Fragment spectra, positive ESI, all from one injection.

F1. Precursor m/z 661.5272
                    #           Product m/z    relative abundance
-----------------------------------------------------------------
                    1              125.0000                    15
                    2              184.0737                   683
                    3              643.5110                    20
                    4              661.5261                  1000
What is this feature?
[M+H]+ of SM 31:1;O2, C36H73N2O6P (rule-based lipid annotation). Observed at 4.8 min.
Fragment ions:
- 184.0737 = C5H15NO4P+
- 661.5261 = C36H74N2O6P+ precursor

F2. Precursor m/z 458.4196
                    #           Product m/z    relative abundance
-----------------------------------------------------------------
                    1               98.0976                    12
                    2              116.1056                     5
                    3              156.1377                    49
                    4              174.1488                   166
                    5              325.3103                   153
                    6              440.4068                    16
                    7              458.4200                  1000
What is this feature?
Likely formula C27H55NO4 ([M+H]+, ion C27H56NO4+). Confidence 0.94. Observed at 5.1 min.
Fragment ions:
- 98.0976 = C6H12N+
- 156.1377 = C9H18NO+
- 174.1488 = C9H20NO2+
- 325.3103 = C21H41O2+
- 458.4200 = C27H56NO4+ precursor
Chance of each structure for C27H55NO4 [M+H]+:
- CCCCCCCCCCCCCCCCCC(=O)OC(C)CN(CC(C)O)CC(C)O (in silico) 0.10
- other 0.90

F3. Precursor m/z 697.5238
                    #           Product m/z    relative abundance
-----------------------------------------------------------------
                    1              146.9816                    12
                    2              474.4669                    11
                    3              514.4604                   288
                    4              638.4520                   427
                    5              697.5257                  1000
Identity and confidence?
[M+Na]+ of SM 32:1;O2, C37H75N2O6P. Confidence 0.97. Observed at 5.2 min.
Fragment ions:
- 638.4520 = C34H66NNaO6P+ loss of C3H9N
- 697.5257 = C37H75N2NaO6P+ precursor

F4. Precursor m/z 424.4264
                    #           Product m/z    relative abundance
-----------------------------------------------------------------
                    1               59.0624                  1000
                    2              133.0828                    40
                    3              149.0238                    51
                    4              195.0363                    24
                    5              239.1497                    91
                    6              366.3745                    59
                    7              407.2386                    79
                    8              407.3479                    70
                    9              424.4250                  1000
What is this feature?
Unassigned. Observed at 5.2 min.

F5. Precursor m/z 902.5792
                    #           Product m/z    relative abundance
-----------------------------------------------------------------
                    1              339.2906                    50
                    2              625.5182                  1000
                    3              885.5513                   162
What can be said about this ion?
Likely formula C47H81O13P ([M+NH4]+, ion C47H85NO13P+). Likely class: Glycerophospholipids. Confidence 1.00. Observed at 5.4 min.
Fragment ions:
- 339.2906 = C21H39O3+
- 885.5513 = C47H82O13P+ loss of NH3

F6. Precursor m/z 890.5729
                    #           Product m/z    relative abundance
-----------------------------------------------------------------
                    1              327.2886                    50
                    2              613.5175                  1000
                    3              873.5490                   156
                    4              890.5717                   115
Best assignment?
Likely formula C46H81O13P ([M+NH4]+, ion C46H85NO13P+). Confidence 0.99. Observed at 5.6 min.
Fragment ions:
- 327.2886 = C20H39O3+
- 613.5175 = C40H69O4+
- 873.5490 = C46H82O13P+ loss of NH3
- 890.5717 = C46H85NO13P+ precursor

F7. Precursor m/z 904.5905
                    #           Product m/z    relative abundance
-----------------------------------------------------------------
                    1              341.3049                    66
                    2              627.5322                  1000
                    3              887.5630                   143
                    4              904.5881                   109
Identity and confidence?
Likely formula C47H83O13P ([M+NH4]+, ion C47H87NO13P+). Confidence 0.99. Observed at 6.0 min.
Fragment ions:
- 341.3049 = C21H41O3+
- 887.5630 = C47H84O13P+ loss of NH3
- 904.5881 = C47H87NO13P+ precursor

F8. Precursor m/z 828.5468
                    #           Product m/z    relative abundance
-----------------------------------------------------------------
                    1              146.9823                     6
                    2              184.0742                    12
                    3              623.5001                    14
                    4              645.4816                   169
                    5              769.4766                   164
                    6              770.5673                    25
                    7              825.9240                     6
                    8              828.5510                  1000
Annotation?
Likely formula C46H80NO8P ([M+Na]+, ion C46H80NNaO8P+). Likely class: Glycerophospholipids. Confidence 0.92. Observed at 6.0 min.
Fragment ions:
- 769.4766 = C43H71NaO8P+ loss of C3H9N
- 828.5510 = C46H80NNaO8P+ precursor

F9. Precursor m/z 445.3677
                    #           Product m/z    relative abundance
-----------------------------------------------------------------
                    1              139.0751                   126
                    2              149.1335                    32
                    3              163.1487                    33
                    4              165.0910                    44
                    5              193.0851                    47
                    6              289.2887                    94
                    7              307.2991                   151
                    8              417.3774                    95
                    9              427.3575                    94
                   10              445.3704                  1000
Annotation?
Ion formula C29H49O3+; adduct and structure open. Confidence 0.98. Observed at 6.0 min.
Fragment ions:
- 139.0751 = C8H11O2+
- 149.1335 = C11H17+
- 163.1487 = C12H19+
- 165.0910 = C10H13O2+
- 289.2887 = C21H37+
- 307.2991 = C21H39O+
- 427.3575 = C29H47O2+ loss of H2O
- 445.3704 = C29H49O3+ precursor
Chance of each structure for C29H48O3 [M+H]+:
- CC(=CCC1=C(C)C(=O)C2(C)OC2(C)C1=O)CCCC(C)CCCC(C)CCCC(C)C 0.06
- Cc1c(C)c2c(c(C=O)c1O)CCC(C)(CCCC(C)CCCC(C)CCCC(C)C)O2 0.04
- other 0.90

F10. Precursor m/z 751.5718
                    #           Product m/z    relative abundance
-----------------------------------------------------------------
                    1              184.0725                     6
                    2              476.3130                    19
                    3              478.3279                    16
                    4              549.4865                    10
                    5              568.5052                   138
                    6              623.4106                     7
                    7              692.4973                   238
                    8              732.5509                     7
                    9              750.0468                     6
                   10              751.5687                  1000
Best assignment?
[M+Na]+ of SM 36:2;O2, C41H81N2O6P. Confidence 0.96. Observed at 6.1 min.
Fragment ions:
- 692.4973 = C38H72NNaO6P+ loss of C3H9N
- 751.5687 = C41H81N2NaO6P+ precursor

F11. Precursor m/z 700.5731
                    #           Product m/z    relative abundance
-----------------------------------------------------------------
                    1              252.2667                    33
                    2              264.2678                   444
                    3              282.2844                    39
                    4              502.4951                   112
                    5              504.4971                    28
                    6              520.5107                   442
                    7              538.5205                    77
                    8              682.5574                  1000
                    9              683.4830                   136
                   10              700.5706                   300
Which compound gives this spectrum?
[M+H]+ of HexCer 18:1;O2/16:0, C40H77NO8 (rule-based lipid annotation). Observed at 6.3 min.
Fragment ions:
- 264.2678 = C18H34N+
- 520.5107 = C34H66NO2+
- 538.5205 = C34H68NO3+
- 700.5706 = C40H78NO8+ precursor

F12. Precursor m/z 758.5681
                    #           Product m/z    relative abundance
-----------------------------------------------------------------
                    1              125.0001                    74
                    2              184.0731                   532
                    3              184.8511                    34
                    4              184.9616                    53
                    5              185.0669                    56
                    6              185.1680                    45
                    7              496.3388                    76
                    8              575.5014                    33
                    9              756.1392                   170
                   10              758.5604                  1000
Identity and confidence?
Fragments are those of a phosphatidylcholine. Mass fits PC 34:2, C42H80NO8P, as [M+H]+. Observed at 6.3 min.
Fragment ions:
- 125.0001 = C2H6O4P+
- 184.0731 = C5H15NO4P+
- 496.3388 = C24H51NO7P+
- 575.5014 = C37H67O4+

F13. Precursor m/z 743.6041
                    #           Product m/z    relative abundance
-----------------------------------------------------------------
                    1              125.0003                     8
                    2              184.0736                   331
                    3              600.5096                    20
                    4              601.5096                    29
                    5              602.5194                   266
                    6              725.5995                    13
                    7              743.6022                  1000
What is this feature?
sphingomyelin; SM 37:2;O2; C42H83N2O6P; [M+H]+. Observed at 6.5 min.
Fragment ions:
- 184.0736 = C5H15NO4P+
- 743.6022 = C42H84N2O6P+ precursor

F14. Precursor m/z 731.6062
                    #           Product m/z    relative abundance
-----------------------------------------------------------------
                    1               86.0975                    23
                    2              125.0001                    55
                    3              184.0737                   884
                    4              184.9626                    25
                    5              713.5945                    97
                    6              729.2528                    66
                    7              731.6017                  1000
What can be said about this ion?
Fragments are those of a sphingomyelin. Mass fits SM 36:1;O2, C41H83N2O6P, as [M+H]+. Observed at 6.5 min.
Fragment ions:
- 125.0001 = C2H6O4P+
- 184.0737 = C5H15NO4P+
- 713.5945 = C41H82N2O5P+ loss of H2O
- 731.6017 = C41H84N2O6P+ precursor

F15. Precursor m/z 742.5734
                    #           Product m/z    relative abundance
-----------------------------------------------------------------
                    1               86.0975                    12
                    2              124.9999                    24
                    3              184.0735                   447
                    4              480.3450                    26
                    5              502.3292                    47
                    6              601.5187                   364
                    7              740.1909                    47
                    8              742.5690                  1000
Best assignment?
ether phosphatidylcholine; PC O-34:3; C42H80NO7P; [M+H]+. Observed at 6.6 min.
Fragment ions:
- 124.9999 = C2H6O4P+
- 184.0735 = C5H15NO4P+
- 480.3450 = C24H51NO6P+
- 502.3292 = C26H49NO6P+
- 601.5187 = C39H69O4+
- 742.5690 = C42H81NO7P+ precursor

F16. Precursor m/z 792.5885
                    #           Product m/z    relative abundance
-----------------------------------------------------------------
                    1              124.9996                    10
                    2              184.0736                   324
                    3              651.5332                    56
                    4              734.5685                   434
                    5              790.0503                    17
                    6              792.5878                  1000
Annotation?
Level 3: PC O-38:6 | C46H82NO7P | [M+H]+. Observed at 6.6 min.
Fragment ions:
- 184.0736 = C5H15NO4P+
- 734.5685 = C44H79O6P+•
- 792.5878 = C46H83NO7P+ precursor

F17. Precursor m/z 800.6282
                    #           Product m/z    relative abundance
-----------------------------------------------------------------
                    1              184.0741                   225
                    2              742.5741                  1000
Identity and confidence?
Unassigned. Observed at 6.7 min.

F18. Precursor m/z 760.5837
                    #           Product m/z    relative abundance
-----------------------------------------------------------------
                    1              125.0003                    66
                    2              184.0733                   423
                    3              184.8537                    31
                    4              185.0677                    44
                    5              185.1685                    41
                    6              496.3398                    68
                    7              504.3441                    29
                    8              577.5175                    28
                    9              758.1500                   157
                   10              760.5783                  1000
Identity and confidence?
PC 34:1, C42H82NO8P, [M+H]+; phosphatidylcholine by its class-specific fragments. Sum composition; the individual chains are not resolved. Observed at 6.7 min.
Fragment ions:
- 125.0003 = C2H6O4P+
- 184.0733 = C5H15NO4P+
- 185.0677 = C8H11NO4+•
- 496.3398 = C24H51NO7P+
- 504.3441 = C26H51NO6P+
- 577.5175 = C37H69O4+
- 760.5783 = C42H83NO8P+ precursor

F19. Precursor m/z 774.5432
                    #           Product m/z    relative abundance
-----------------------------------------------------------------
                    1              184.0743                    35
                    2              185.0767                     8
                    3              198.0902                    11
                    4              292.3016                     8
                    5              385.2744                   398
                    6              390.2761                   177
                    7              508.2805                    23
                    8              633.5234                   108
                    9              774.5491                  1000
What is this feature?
Ion formula C45H77NO7P+; adduct and structure open. Confidence 1.00. Observed at 6.7 min.
Fragment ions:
- 184.0743 = C5H15NO4P+
- 390.2761 = C20H41NO4P+
- 508.2805 = C27H43NO6P+
- 774.5491 = C45H77NO7P+ precursor

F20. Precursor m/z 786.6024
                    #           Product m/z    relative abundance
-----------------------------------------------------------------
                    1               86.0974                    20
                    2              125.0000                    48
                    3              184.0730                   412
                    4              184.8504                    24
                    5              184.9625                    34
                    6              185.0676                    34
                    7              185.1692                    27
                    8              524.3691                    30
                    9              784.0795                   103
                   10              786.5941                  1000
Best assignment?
Level 3: PC 36:2 | C44H84NO8P | [M+H]+. Observed at 6.9 min.
Fragment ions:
- 86.0974 = C5H12N+
- 125.0000 = C2H6O4P+
- 184.0730 = C5H15NO4P+
- 524.3691 = C26H55NO7P+
- 786.5941 = C44H85NO8P+ precursor

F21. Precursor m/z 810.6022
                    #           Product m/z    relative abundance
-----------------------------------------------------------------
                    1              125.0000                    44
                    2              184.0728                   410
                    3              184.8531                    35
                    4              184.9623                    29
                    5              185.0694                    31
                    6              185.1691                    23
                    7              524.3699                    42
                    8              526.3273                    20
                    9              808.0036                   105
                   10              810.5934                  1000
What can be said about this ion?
PC 38:4, C46H84NO8P, [M+H]+; phosphatidylcholine by its class-specific fragments. Observed at 6.9 min.
Fragment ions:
- 125.0000 = C2H6O4P+
- 184.0728 = C5H15NO4P+
- 524.3699 = C26H55NO7P+
- 526.3273 = C28H49NO6P+

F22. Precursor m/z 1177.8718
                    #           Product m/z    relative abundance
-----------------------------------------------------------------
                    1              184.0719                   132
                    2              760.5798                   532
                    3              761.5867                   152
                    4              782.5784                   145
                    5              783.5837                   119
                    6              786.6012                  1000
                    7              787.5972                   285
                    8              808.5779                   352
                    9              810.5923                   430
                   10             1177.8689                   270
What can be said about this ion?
Unknown. Observed at 6.9 min.

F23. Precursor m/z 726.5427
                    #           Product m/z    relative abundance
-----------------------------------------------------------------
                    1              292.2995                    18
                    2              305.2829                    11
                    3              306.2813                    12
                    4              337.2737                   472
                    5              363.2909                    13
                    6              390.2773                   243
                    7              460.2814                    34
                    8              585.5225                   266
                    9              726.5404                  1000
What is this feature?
[M+H]+ of PE O-36:4, C41H76NO7P. Confidence 0.99. Observed at 6.9 min.
Fragment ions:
- 337.2737 = C21H37O3+
- 390.2773 = C20H41NO4P+
- 460.2814 = C23H43NO6P+
- 585.5225 = C39H69O3+
- 726.5404 = C41H77NO7P+ precursor

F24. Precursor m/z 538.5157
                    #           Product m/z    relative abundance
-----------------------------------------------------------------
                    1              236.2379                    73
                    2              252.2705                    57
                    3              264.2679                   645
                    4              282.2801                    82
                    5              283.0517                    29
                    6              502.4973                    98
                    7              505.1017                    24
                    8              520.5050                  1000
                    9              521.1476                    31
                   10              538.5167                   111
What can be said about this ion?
Fragments are those of a ceramide. Mass fits Cer 18:1;O2/16:0, C34H67NO3, as [M+H]+. Observed at 6.9 min.
Fragment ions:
- 236.2379 = C16H30N+
- 252.2705 = C17H34N+
- 264.2679 = C18H34N+
- 282.2801 = C18H36NO+
- 502.4973 = C34H64NO+ loss of 2 H2O
- 538.5167 = C34H68NO3+ precursor

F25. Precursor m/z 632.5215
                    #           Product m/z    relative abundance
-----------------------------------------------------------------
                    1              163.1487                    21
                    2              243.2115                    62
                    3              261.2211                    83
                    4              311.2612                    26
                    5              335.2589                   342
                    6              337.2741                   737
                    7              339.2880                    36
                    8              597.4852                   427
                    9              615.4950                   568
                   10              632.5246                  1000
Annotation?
Level 3: DG 18:2_18:3 | C39H66O5 | [M+NH4]+. Observed at 7.0 min.
Fragment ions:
- 243.2115 = C18H27+
- 261.2211 = C18H29O+
- 335.2589 = C21H35O3+
- 337.2741 = C21H37O3+
- 339.2880 = C21H39O3+
- 597.4852 = C39H65O4+ loss of H2O + NH3
- 632.5246 = C39H70NO5+ precursor

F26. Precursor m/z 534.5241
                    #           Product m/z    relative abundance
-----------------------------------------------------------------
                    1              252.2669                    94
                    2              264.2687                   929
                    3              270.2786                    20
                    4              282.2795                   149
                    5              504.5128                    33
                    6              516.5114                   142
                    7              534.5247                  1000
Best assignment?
Ion formula C35H68NO2+; adduct and structure open. Confidence 1.00. Observed at 7.2 min.
Fragment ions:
- 264.2687 = C18H34N+
- 282.2795 = C18H36NO+
- 534.5247 = C35H68NO2+ precursor

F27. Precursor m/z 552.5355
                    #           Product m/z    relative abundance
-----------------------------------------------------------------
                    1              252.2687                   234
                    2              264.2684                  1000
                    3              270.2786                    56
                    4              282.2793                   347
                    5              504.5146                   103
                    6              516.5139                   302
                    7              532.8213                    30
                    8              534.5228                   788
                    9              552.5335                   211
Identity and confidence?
Fragments are those of a ceramide. Mass fits Cer 18:1;O2/17:0, C35H69NO3, as [M+H]+. Observed at 7.2 min.
Fragment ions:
- 252.2687 = C17H34N+
- 264.2684 = C18H34N+
- 270.2786 = C17H36NO+
- 282.2793 = C18H36NO+
- 504.5146 = C34H66NO+ loss of CH4O2
- 516.5139 = C35H66NO+ loss of 2 H2O
- 534.5228 = C35H68NO2+ loss of H2O
- 552.5335 = C35H70NO3+ precursor

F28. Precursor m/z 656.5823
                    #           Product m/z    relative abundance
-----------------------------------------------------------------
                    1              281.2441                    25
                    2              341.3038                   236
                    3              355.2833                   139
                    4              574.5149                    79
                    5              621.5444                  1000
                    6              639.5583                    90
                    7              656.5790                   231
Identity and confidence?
Best ion formula, uncertain: C39H78NO6+. Observed at 7.2 min.
Fragment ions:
- 341.3038 = C21H41O3+
- 355.2833 = C21H39O4+
- 621.5444 = C39H73O5+ loss of H2O + NH3
- 639.5583 = C39H75O6+ loss of NH3
- 656.5790 = C39H78NO6+ precursor

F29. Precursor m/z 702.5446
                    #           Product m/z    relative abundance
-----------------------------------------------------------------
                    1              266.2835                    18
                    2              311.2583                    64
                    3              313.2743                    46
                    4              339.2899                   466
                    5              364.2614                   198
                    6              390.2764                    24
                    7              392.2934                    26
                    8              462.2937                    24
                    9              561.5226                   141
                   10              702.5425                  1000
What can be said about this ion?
Likely formula C39H76NO7P ([M+H]+, ion C39H77NO7P+). Confidence 1.00. Observed at 7.2 min.
Fragment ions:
- 311.2583 = C19H35O3+
- 313.2743 = C19H37O3+
- 339.2899 = C21H39O3+
- 364.2614 = C18H39NO4P+
- 390.2764 = C20H41NO4P+
- 392.2934 = C20H43NO4P+
- 561.5226 = C37H69O3+
- 702.5425 = C39H77NO7P+ precursor

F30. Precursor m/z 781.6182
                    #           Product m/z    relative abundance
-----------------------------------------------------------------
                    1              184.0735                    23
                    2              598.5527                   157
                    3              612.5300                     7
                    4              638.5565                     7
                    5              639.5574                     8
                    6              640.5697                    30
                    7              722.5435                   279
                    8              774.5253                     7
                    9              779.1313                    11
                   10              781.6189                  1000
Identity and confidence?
Likely formula C43H87N2O6P ([M+Na]+, ion C43H87N2NaO6P+). Confidence 0.90. Observed at 7.3 min.
Fragment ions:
- 722.5435 = C40H78NNaO6P+ loss of C3H9N
- 781.6189 = C43H87N2NaO6P+ precursor

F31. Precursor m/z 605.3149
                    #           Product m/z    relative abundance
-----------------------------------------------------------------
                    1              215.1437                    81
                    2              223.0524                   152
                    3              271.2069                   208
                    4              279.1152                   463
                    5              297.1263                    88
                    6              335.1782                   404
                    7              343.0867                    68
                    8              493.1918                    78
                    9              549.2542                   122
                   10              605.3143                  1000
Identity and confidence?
C33H50O6P2, [M+H]+: Bis (2,4-di-tert-butylphenyl) pentaerythritol diphosphite or an isomer (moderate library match). CC(C)(C)c1ccc(OP2OCC3(CO2)COP(Oc2ccc(C(C)(C)C)cc2C(C)(C)C)OC3)c(C(C)(C)C)c1. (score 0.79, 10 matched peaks). Observed at 7.4 min.
Fragment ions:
- 215.1437 = C15H19O+
- 223.0524 = C11H12O3P+
- 271.2069 = C19H27O+
- 279.1152 = C15H20O3P+
- 605.3143 = C33H51O6P2+ precursor

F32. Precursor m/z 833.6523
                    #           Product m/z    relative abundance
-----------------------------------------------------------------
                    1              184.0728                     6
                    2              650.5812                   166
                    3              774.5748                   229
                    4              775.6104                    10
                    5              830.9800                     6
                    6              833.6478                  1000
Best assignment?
[M+Na]+ of SM 42:3;O2, C47H91N2O6P. Confidence 0.97. Observed at 7.4 min.
Fragment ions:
- 774.5748 = C44H82NNaO6P+ loss of C3H9N
- 833.6478 = C47H91N2NaO6P+ precursor

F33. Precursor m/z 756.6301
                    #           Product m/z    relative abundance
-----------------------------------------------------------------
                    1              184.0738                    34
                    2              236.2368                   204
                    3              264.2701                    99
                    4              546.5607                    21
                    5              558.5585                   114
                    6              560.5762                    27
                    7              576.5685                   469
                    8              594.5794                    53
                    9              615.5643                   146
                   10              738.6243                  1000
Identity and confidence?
Likely formula C44H85NO8 ([M+H]+, ion C44H86NO8+). Confidence 0.99. Observed at 7.5 min.
Fragment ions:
- 236.2368 = C16H30N+
- 264.2701 = C18H34N+
- 558.5585 = C38H72NO+
- 576.5685 = C42H72+•
- 594.5794 = C38H76NO3+
- 738.6243 = C44H84NO7+ loss of H2O

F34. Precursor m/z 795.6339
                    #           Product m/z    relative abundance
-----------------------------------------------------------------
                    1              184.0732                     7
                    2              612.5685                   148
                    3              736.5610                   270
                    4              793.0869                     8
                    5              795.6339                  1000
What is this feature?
Likely formula C44H89N2O6P ([M+Na]+, ion C44H89N2NaO6P+). Confidence 0.95. Observed at 7.5 min.
Fragment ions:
- 736.5610 = C41H80NNaO6P+ loss of C3H9N
- 795.6339 = C44H89N2NaO6P+ precursor

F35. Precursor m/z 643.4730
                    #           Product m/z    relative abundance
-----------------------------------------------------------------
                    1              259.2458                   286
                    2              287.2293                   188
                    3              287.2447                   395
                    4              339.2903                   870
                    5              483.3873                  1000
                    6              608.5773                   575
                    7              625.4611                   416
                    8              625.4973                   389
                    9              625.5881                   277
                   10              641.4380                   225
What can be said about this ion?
Unassigned. Observed at 7.7 min.

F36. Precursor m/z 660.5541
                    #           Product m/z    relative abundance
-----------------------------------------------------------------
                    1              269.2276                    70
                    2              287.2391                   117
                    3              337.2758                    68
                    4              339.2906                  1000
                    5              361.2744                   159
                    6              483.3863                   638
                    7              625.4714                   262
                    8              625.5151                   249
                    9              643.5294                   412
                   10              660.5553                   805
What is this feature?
Fragments are those of a diacylglycerol. Mass fits DG 18:1_20:4, C41H70O5, as [M+NH4]+. Chain lengths come from the fragments; sn-positions and double-bond positions are open. Observed at 7.7 min.
Fragment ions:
- 269.2276 = C20H29+
- 287.2391 = C20H31O+
- 337.2758 = C21H37O3+
- 339.2906 = C21H39O3+
- 361.2744 = C23H37O3+
- 643.5294 = C41H71O5+ loss of NH3
- 660.5553 = C41H74NO5+ precursor

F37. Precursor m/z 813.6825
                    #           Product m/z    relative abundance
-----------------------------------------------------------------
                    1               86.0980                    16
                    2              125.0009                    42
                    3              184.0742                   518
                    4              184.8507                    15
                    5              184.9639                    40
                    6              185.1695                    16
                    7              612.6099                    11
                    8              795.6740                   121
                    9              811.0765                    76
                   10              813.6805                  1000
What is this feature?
Lipid: SM 42:2;O2 (C47H93N2O6P, [M+H]+). Observed at 7.7 min.
Fragment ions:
- 125.0009 = C2H6O4P+
- 184.0742 = C5H15NO4P+
- 795.6740 = C47H92N2O5P+ loss of H2O
- 813.6805 = C47H94N2O6P+ precursor

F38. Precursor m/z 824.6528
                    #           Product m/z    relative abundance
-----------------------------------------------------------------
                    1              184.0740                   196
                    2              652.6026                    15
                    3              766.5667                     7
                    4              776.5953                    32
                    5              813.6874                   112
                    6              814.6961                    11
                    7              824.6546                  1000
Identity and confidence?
ether phosphatidylcholine; PC O-40:4; C48H90NO7P; [M+H]+. Observed at 7.7 min.
Fragment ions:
- 184.0740 = C5H15NO4P+
- 652.6026 = C44H78NO2+
- 776.5953 = C46H83NO6P+ loss of C2H8O
- 824.6546 = C48H91NO7P+ precursor

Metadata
Organism or sample type: Homo sapiens
Study design: Fasted plasma from bipolar disorder patients and healthy controls was profiled by lipidomics after a 7-day diet journaling period. The aim is to find differences in lipid concentrations between bipolar and control subjects while correcting for diet, age, gender and medication.
Run details: method: positive mode QTOF; material: fasted plasma; clinical group: bipolar disorder (type I)
Project: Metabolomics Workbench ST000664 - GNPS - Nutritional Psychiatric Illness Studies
